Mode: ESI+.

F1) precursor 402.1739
# DOMINANT [above 30% of base peak]
385.148 [C18H25O9+], 385.102, 367.137 [C18H23O8+], 367.099, 349.127 [C18H21O7+], 349.089, 339.142 [C17H23O7+], 339.105 [C16H19O8+], 331.116 [C18H19O6+], 321.132 [C17H21O6+], 321.095 [C16H17O7+], 303.121 [C17H19O5+], 147.065 [C6H11O4+], 133.085 [C6H13O3+], 103.038 [C4H7O3+], 89.059 [C4H9O2+], 87.044 [C4H7O2+]
# INTERMEDIATE [5-30%]
385.204, 335.111 [C17H19O7+], 325.126 [C16H21O7+], 317.102, 307.116 [C16H19O6+], 307.080 [C15H15O7+], 303.085 [C16H15O6+], 293.100 [C15H17O6+], 289.106 [C16H17O5+], 285.111 [C17H17O4+], 275.123, 275.093, 261.110 [C15H17O4+], 257.116 [C16H17O3+], 243.099, 233.080, 231.100, 219.101 [C13H15O3+], 191.090 [C8H15O5+]
Annotation: C18H28NO9+; most likely C18H24O9 as [M+NH4]+. No structure assigned. (p = 0.94). Retention time: 3.6 min.

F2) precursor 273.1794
# DOMINANT [above 30% of base peak]
114.091 [C6H12NO+]
# INTERMEDIATE [5-30%]
273.180 [C13H25N2O4+ (precursor)], 241.153 [C12H21N2O3+], 224.127 [C12H18NO3+], 169.085 [C9H13O3+], 163.111 [C11H15O+], 139.111 [C9H15O+], 131.117 [C6H15N2O+], 127.075 [C7H11O2+], 121.100 [C9H13+], 115.075 [C6H11O2+], 111.043 [C6H7O2+], 109.064 [C7H9O+], 101.059 [C5H9O2+], 96.080 [C6H10N+]
# MINOR [below 5%]
167.106 [C10H15O2+], 143.070 [C7H11O3+]
Annotation: C13H25N2O4+; most likely C13H24N2O4 as [M+H]+. No structure assigned. (p = 0.94). Retention time: 3.6 min.

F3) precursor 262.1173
# DOMINANT [above 30% of base peak]
262.117 [C13H16N3O3+ (precursor)]
# INTERMEDIATE [5-30%]
234.122 [C12H16N3O2+], 220.070 [C10H10N3O3+], 217.096 [C12H13N2O2+], 202.060 [C10H8N3O2+], 86.096 [C5H12N+]
# MINOR [below 5%]
216.112 [C12H14N3O+], 199.085 [C12H11N2O+], 173.106 [C11H13N2+], 149.034 [C7H5N2O2+], 148.050 [C7H6N3O+], 69.070 [C5H9+]
Annotation: Imazapyr, C13H15N3O3, [M+H]+, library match (level 2). SMILES C1(C)(C(C)C)N=C(c2ncccc2C(=O)O)NC1=O. Retention time: 3.7 min.

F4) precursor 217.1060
# DOMINANT [above 30% of base peak]
111.043 [C6H7O2+]
# INTERMEDIATE [5-30%]
217.104 [C10H17O5+ (precursor)], 189.088, 171.116, 157.101, 157.085 [C8H13O3+], 143.070 [C7H11O3+], 139.075 [C8H11O2+], 129.054 [C6H9O3+], 123.080 [C8H11O+], 121.064 [C8H9O+], 115.075 [C6H11O2+], 101.059 [C5H9O2+], 97.064 [C6H9O+], 93.069 [C7H9+], 83.049 [C5H7O+], 73.064 [C4H9O+], 57.033 [C3H5O+], 55.054 [C4H7+]
# MINOR [below 5%]
167.069 [C9H11O3+], 161.080 [C7H13O4+], 143.085, 111.080 [C7H11O+], 69.070 [C5H9+]
Annotation: Ion formula C10H17O5+; adduct and structure open. (p = 0.94). Retention time: 3.7 min.

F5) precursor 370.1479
# DOMINANT [above 30% of base peak]
370.150 [C17H24NO8+ (precursor)], 353.159, 353.122 [C17H21O8+], 352.140, 335.148, 335.111 [C17H19O7+], 317.137, 317.100 [C17H17O6+], 307.116 [C16H19O6+], 289.141, 289.106 [C16H17O5+], 168.064 [C8H10NO3+]
# INTERMEDIATE [5-30%]
352.172, 352.101, 338.124, 334.128, 320.110 [C16H18NO6+], 307.153, 306.134, 293.101 [C15H17O6+], 275.091 [C15H15O5+], 271.130, 271.095 [C16H15O4+], 261.111 [C15H17O4+], 247.093, 245.116 [C15H17O3+], 243.137 [C16H19O2+], 243.101 [C15H15O3+], 231.100 [C14H15O3+], 229.085 [C14H13O3+], 215.105 [C14H15O2+], 211.108, 203.105 [C13H15O2+], 201.090 [C13H13O2+], 189.090 [C12H13O2+], 163.074 [C10H11O2+]
Annotation: Ion formula C17H24NO8+; adduct and structure open. (p = 0.99). Retention time: 3.7 min.

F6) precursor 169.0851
# DOMINANT [above 30% of base peak]
151.075 [C9H11O2+], 123.080 [C8H11O+], 109.064 [C7H9O+], 95.085 [C7H11+], 95.049 [C6H7O+], 81.069 [C6H9+]
# INTERMEDIATE [5-30%]
169.085 [C9H13O3+ (precursor)], 141.090 [C8H13O2+], 137.059 [C8H9O2+], 127.075 [C7H11O2+], 123.116, 111.043 [C6H7O2+], 109.101, 109.028 [C6H5O2+], 105.069 [C8H9+], 99.080 [C6H11O+], 99.043 [C5H7O2+], 91.054 [C7H7+], 79.054 [C6H7+], 67.054 [C5H7+]
# MINOR [below 5%]
107.085 [C8H11+]
Annotation: Ion formula C9H13O3+; adduct and structure open. (p = 1.00). Retention time: 3.7 min.

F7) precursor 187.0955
# DOMINANT [above 30% of base peak]
123.080 [C8H11O+], 95.085 [C7H11+]
# INTERMEDIATE [5-30%]
187.096 [C9H15O4+ (precursor)], 169.085 [C9H13O3+], 151.075 [C9H11O2+], 141.090 [C8H13O2+], 105.069 [C8H9+], 81.069 [C6H9+], 79.054 [C6H7+]
Annotation: Ion formula C9H15O4+; adduct and structure open. (p = 1.00). Retention time: 3.7 min.

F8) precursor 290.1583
# DOMINANT [above 30% of base peak]
255.121 [C13H19O5+], 237.111 [C13H17O4+], 227.126 [C12H19O4+], 209.116 [C12H17O3+], 169.085 [C9H13O3+], 158.117 [C8H16NO2+], 140.106, 123.080 [C8H11O+], 115.038 [C5H7O3+], 98.096
# INTERMEDIATE [5-30%]
273.130, 272.163, 272.122, 272.091, 255.084, 227.090 [C11H15O5+], 219.100 [C13H15O3+], 191.105 [C12H15O2+], 181.084 [C10H13O3+], 177.093, 176.091 [C7H14NO4+], 167.105 [C10H15O2+], 155.069 [C8H11O3+], 141.090 [C8H13O2+], 127.075 [C7H11O2+], 127.038 [C6H7O3+], 111.080 [C7H11O+], 111.043 [C6H7O2+], 109.064 [C7H9O+], 101.059 [C5H9O2+], 99.043 [C5H7O2+], 98.060, 95.085 [C7H11+], 86.096, 81.070 [C6H9+], 72.879
Annotation: Ion formula C13H24NO6+; adduct and structure open. (p = 0.97). Retention time: 3.7 min.

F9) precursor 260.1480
# DOMINANT [above 30% of base peak]
225.111 [C12H17O4+], 207.100 [C12H15O3+], 197.117 [C11H17O3+], 179.106 [C11H15O2+], 146.044, 99.044 [C5H7O2+]
# INTERMEDIATE [5-30%]
243.122 [C12H19O5+], 243.084, 242.117, 225.077, 214.122, 189.090 [C12H13O2+], 185.080 [C9H13O4+], 183.100 [C10H15O3+], 167.069 [C9H11O3+], 165.090 [C10H13O2+], 163.111 [C11H15O+], 161.095 [C11H13O+], 155.106 [C9H15O2+], 149.059 [C9H9O2+], 147.080 [C10H11O+], 139.075 [C8H11O2+], 137.096 [C9H13O+], 133.100 [C10H13+], 128.033, 125.059 [C7H9O2+], 123.080 [C8H11O+], 121.064 [C8H9O+], 119.085 [C9H11+], 111.043 [C6H7O2+], 109.100 [C8H13+], 109.064 [C7H9O+], 101.059 [C5H9O2+], 97.064 [C6H9O+], 95.085 [C7H11+], 95.049 [C6H7O+]
Annotation: Ion formula C12H22NO5+; adduct and structure open. (p = 1.00). Retention time: 3.6 min.

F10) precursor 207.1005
# DOMINANT [above 30% of base peak]
149.059 [C9H9O2+]
# INTERMEDIATE [5-30%]
207.101 [C12H15O3+ (precursor)], 190.085, 189.089 [C12H13O2+], 165.090 [C10H13O2+], 162.090, 161.095 [C11H13O+], 149.095 [C10H13O+], 147.080 [C10H11O+], 121.064 [C8H9O+], 119.085 [C9H11+], 99.044 [C5H7O2+]
# MINOR [below 5%]
133.100 [C10H13+], 105.069 [C8H9+], 59.049 [C3H7O+]
Annotation: Ion formula C12H15O3+; adduct and structure open. (p = 0.99) Co-elutes with F9, which gives this ion as a fragment: possibly formed in the source. Retention time: 3.6 min.

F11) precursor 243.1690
# DOMINANT [above 30% of base peak]
130.086 [C6H12NO2+]
# INTERMEDIATE [5-30%]
243.170 [C12H23N2O3+ (precursor)], 123.080 [C8H11O+], 86.096 [C5H12N+], 70.065 [C4H8N+]
# MINOR [below 5%]
165.054
Annotation: C12H23N2O3+; most likely C12H22N2O3 as [M+H]+. No structure assigned. Likely class: Carboxylic acids and derivatives. (p = 0.95). Retention time: 3.7 min.

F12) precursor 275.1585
# DOMINANT [above 30% of base peak]
146.117 [C7H16NO2+], 86.096 [C5H12N+]
# INTERMEDIATE [5-30%]
275.159 [C12H23N2O5+ (precursor)], 258.133 [C12H20NO5+], 257.127, 212.127 [C11H18NO3+], 198.111 [C10H16NO3+], 130.049 [C5H8NO3+], 84.044 [C4H6NO+]
# MINOR [below 5%]
184.132 [C10H18NO2+]
Annotation: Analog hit: gamma-Glutamylleucine | CC(C)CC(NC(=O)CCC(N)C(=O)O)C(=O)O | [M+H]+ | delta +14.0157 | +CH2. Likely C12H22N2O5, observed as [M+H]+. Suggests one more CH2 (methylated form or homolog). Retention time: 3.7 min.

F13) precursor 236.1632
# DOMINANT [above 30% of base peak]
236.163 [C14H22NO2+ (precursor)], 105.069 [C8H9+], 102.091 [C5H12NO+]
# INTERMEDIATE [5-30%]
218.152 [C14H20NO+], 218.116, 218.080, 204.101, 200.163, 119.085 [C9H11+]
# MINOR [below 5%]
204.066, 192.100 [C11H14NO2+], 190.121 [C12H16NO+], 190.087, 180.101 [C10H14NO2+], 176.106 [C11H14NO+], 176.068, 164.106 [C10H14NO+], 162.089 [C10H12NO+], 147.083, 120.080 [C8H10N+], 119.025, 91.030, 87.099, 86.096 [C5H12N+], 62.060 [C2H8NO+], 59.049 [C3H7O+], 58.065 [C3H8N+]
Annotation: Ion formula C14H22NO2+; adduct and structure open. (p = 0.99). Retention time: 3.8 min.

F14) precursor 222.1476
# DOMINANT [above 30% of base peak]
222.147 [C13H20NO2+ (precursor)], 204.137 [C13H18NO+]
# INTERMEDIATE [5-30%]
204.101
# MINOR [below 5%]
205.083, 204.065, 190.121 [C12H16NO+], 190.084, 190.062, 177.089, 176.142 [C12H18N+], 176.106 [C11H14NO+], 176.069, 164.069 [C9H10NO2+], 163.075 [C10H11O2+], 162.090 [C10H12NO+], 149.095 [C10H13O+], 136.050, 135.080 [C9H11O+], 119.085 [C9H11+], 103.075 [C5H11O2+], 59.050
Annotation: Ion formula C13H20NO2+; adduct and structure open. (p = 0.99). Retention time: 3.7 min.

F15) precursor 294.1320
# DOMINANT [above 30% of base peak]
294.132 [C15H20NO5+ (precursor)], 262.106 [C14H16NO4+]
# INTERMEDIATE [5-30%]
276.122 [C15H18NO4+], 234.111 [C13H16NO3+], 202.085 [C12H12NO2+]
# MINOR [below 5%]
230.080 [C13H12NO3+]
Annotation: C15H20NO5+; most likely C15H19NO5 as [M+H]+. No structure assigned. (p = 0.91). Retention time: 3.7 min.

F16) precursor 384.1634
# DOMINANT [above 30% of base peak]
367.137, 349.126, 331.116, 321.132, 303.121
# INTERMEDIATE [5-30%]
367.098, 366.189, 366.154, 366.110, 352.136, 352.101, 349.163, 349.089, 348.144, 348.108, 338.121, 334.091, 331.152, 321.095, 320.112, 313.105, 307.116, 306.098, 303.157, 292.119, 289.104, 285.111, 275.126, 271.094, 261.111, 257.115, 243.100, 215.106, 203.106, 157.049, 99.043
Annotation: Unknown. Retention time: 3.7 min.

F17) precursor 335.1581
# DOMINANT [above 30% of base peak]
335.158 [C17H23N2O5+ (precursor)], 303.132 [C16H19N2O4+]
# INTERMEDIATE [5-30%]
230.103, 229.096 [C13H13N2O2+]
# MINOR [below 5%]
317.144
Annotation: Ion formula C17H23N2O5+; adduct and structure open. (p = 0.90). Retention time: 3.6 min.

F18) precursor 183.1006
# DOMINANT [above 30% of base peak]
165.090 [C10H13O2+], 137.095 [C9H13O+], 99.044 [C5H7O2+]
# INTERMEDIATE [5-30%]
183.100 [C10H15O3+ (precursor)], 159.968, 147.080 [C10H11O+], 131.974, 123.080 [C8H11O+], 123.043 [C7H7O2+], 121.064 [C8H9O+], 119.085 [C9H11+], 113.963, 95.085 [C7H11+], 79.054 [C6H7+], 71.049 [C4H7O+]
# MINOR [below 5%]
141.958, 109.064 [C7H9O+], 95.049 [C6H7O+], 81.069 [C6H9+]
Annotation: Ion formula C10H15O3+; adduct and structure open. (p = 1.00). Retention time: 3.7 min.

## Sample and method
Listed for the study as a whole: environmental samples, Synechococcus
Instrument: Q Exactive Plus
Preparation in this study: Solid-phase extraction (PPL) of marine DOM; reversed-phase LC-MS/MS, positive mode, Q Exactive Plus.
Method: positive mode MS2, Q Exactive Plus
Material: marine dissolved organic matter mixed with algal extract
Data set: DOM Inter-Laboratory-LCMS-2021-Lab030
